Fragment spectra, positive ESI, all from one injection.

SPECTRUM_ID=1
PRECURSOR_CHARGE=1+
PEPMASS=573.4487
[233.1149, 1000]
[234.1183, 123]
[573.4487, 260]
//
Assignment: No confident match or formula. RT = 6.6 min

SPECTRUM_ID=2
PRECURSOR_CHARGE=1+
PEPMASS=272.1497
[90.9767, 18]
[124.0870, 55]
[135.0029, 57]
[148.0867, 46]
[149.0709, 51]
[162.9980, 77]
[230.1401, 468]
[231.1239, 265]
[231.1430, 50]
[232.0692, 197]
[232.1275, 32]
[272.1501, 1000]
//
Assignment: Unknown. RT = 6.9 min

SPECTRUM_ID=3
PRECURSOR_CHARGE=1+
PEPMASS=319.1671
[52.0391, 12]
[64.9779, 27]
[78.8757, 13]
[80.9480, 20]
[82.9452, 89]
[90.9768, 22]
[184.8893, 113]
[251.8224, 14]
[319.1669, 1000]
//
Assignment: No confident match or formula. RT = 7.5 min

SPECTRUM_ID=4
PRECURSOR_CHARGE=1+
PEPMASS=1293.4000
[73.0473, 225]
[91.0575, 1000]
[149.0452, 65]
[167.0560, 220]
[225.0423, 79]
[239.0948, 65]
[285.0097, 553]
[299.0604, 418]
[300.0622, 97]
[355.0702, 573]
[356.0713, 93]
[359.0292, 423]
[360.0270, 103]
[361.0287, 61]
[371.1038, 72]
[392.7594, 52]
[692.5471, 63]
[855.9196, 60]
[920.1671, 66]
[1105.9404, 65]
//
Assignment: No confident match or formula. RT = 7.5 min

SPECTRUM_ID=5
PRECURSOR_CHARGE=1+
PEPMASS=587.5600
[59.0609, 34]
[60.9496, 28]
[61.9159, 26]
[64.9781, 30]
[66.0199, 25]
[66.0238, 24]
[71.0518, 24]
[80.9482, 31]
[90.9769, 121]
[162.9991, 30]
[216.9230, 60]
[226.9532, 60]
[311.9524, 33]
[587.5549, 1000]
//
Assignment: No annotation. RT = 7.6 min

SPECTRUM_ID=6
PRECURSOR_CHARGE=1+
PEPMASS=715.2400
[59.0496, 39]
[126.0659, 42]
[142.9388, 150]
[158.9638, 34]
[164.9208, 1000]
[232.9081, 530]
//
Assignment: No confident match or formula. RT = 7.6 min

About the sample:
Organism or sample type: Homo sapiens
Instrument: Q Exactive
Run details: time: day 5; material: feces; method: C18 reverse phase, positive ESI, Q Exactive; extract: ethanol-water (9:1)
